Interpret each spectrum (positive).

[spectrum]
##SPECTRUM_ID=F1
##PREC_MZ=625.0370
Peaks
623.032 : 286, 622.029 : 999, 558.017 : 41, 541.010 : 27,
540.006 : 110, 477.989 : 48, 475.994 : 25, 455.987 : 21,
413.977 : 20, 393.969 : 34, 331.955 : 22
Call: Not annotated. Retention time: 8.5 min.

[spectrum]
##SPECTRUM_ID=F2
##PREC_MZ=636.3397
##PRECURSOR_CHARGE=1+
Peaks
583.320 : 73, 377.192 : 137, 376.189 : 325 (C24H26NO3+), 365.220 : 96,
344.182 : 94, 337.223 : 98, 326.174 : 84 (C20H24NO3+), 279.133 : 185 (C14H19N2O4+),
262.123 : 105 (C18H16NO+), 261.124 : 795, 245.129 : 121, 244.135 : 97,
234.130 : 163, 233.160 : 143 (C9H21N4O3+), 233.129 : 999, 230.112 : 267 (C9H16N3O4+),
229.156 : 200, 227.100 : 199, 217.130 : 125, 213.120 : 126 (C5H17N4O5+),
199.108 : 145 (C9H15N2O3+), 197.128 : 86 (C10H17N2O2+), 183.150 : 118 (C10H19N2O+), 171.148 : 88 (C9H19N2O+),
155.080 : 106 (C7H11N2O2+), 136.074 : 115 (C8H10NO+), 120.078 : 149, 116.070 : 194 (C5H10NO2+)
Call: Likely formula C34H45N5O7 ([M+H]+, ion C34H46N5O7+). Estimated probability 0.90. Retention time: 5.0 min.
Chance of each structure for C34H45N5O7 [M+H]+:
- CCC(C)C(NC(=O)C(N)Cc1ccccc1)C(=O)N1CCCC1C(=O)NC(Cc1ccc(O)cc1)C(=O)N1CCCC1C(=O)O (in silico) 7%
- CC(C)CC(NC(=O)C(N)Cc1ccccc1)C(=O)N1CCCC1C(=O)NC(Cc1ccc(O)cc1)C(=O)N1CCCC1C(=O)O (in silico) 5%
- something else 88%

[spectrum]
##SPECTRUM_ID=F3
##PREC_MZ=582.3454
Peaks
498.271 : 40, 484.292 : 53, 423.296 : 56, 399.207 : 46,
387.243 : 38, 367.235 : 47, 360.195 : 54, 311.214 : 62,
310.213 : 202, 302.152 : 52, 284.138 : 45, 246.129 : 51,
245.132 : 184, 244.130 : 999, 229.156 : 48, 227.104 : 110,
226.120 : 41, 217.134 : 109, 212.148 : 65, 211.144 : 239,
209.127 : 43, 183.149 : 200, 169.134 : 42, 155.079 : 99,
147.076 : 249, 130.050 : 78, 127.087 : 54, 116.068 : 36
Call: Unassigned. Retention time: 5.4 min.

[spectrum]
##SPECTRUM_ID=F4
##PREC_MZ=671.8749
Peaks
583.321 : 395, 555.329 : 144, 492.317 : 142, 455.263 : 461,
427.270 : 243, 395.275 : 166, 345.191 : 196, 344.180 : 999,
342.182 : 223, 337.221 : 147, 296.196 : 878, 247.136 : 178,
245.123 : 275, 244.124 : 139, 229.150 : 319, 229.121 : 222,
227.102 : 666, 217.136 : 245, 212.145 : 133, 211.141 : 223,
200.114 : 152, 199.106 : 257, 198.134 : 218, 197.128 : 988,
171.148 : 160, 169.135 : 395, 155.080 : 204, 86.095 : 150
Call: Unassigned. Retention time: 5.5 min.

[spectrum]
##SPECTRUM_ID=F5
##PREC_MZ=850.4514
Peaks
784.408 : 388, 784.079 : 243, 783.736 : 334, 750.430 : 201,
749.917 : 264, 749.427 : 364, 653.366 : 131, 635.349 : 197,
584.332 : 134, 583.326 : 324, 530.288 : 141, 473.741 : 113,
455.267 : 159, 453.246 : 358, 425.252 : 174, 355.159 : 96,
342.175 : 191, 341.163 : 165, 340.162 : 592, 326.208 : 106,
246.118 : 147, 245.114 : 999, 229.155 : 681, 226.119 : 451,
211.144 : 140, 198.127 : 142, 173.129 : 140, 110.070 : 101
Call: Not annotated. Retention time: 5.7 min.

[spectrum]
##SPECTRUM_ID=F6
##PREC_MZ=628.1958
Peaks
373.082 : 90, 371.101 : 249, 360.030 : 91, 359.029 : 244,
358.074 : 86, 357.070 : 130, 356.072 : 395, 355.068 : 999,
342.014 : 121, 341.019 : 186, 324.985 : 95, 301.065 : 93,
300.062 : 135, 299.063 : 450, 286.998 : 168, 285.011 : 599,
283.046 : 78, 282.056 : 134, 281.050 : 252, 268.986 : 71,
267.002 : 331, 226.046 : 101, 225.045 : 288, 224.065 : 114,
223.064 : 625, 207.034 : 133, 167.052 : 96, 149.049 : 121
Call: Unknown. Retention time: 6.8 min.

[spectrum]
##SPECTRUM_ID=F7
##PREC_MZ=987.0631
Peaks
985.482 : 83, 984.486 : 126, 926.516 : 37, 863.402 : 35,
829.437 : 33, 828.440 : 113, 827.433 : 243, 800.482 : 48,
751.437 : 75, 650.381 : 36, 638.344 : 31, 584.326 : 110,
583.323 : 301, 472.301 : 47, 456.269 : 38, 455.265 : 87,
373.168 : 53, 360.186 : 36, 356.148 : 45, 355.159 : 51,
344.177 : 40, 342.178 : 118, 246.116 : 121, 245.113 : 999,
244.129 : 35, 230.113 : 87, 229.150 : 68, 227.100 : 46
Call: No annotation. Retention time: 5.7 min.

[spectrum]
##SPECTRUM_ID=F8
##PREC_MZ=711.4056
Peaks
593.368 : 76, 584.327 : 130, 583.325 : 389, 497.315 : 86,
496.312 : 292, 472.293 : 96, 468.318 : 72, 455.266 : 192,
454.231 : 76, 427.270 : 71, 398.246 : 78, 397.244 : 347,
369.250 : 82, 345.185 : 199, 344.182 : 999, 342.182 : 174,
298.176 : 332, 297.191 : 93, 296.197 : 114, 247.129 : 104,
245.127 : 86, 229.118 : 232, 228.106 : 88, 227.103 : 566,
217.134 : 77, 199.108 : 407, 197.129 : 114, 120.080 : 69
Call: Unknown. Retention time: 5.4 min.

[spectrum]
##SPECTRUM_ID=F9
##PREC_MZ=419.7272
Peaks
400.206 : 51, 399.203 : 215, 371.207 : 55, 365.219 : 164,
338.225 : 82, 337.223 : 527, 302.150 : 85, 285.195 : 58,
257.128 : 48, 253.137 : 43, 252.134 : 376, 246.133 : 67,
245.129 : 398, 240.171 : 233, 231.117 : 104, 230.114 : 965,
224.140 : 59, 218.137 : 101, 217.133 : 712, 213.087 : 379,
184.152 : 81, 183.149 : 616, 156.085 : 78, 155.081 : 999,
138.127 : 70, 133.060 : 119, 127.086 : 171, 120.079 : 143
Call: Not annotated. Retention time: 4.0 min.

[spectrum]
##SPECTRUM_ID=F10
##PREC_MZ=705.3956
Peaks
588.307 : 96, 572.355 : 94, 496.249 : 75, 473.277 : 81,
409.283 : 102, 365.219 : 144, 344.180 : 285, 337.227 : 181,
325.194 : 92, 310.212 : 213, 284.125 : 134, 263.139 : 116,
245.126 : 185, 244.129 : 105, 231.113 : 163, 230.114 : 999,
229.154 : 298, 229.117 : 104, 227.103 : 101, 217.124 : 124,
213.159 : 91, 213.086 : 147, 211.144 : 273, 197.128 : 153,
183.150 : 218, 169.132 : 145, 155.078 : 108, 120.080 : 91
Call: Unassigned. Retention time: 5.2 min.

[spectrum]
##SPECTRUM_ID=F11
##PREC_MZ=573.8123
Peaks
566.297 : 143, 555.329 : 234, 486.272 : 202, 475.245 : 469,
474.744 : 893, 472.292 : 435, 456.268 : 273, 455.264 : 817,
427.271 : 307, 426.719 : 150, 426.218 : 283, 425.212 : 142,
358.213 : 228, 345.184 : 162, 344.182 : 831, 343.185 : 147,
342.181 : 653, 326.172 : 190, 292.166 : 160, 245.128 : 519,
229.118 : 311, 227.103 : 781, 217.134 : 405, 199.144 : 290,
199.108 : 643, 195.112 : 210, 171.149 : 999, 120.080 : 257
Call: Unassigned. Retention time: 5.0 min.

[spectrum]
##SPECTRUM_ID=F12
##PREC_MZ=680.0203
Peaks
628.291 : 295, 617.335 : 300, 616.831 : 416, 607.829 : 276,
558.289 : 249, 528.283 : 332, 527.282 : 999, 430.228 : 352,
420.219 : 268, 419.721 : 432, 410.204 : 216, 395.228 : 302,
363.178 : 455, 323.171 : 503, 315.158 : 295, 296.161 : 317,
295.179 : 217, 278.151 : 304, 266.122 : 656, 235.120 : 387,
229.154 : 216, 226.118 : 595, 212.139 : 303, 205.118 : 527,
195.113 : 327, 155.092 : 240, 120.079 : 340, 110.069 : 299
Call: Unknown. Retention time: 4.5 min.

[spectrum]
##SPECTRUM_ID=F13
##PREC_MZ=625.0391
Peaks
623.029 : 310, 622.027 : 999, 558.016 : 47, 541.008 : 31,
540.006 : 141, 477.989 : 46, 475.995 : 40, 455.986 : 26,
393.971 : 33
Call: Unassigned. Retention time: 8.5 min.

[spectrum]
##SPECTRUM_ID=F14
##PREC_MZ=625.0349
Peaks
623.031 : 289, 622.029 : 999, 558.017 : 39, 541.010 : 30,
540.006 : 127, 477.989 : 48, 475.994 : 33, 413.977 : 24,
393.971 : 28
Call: No annotation. Retention time: 8.0 min.

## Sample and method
Sample origin: Staphylococcus aureus
Acquired on: impact
Sample metadata: medium: CA-MHB; time: 5.25 h; strain: D712; method: positive polarity, MS2
Study: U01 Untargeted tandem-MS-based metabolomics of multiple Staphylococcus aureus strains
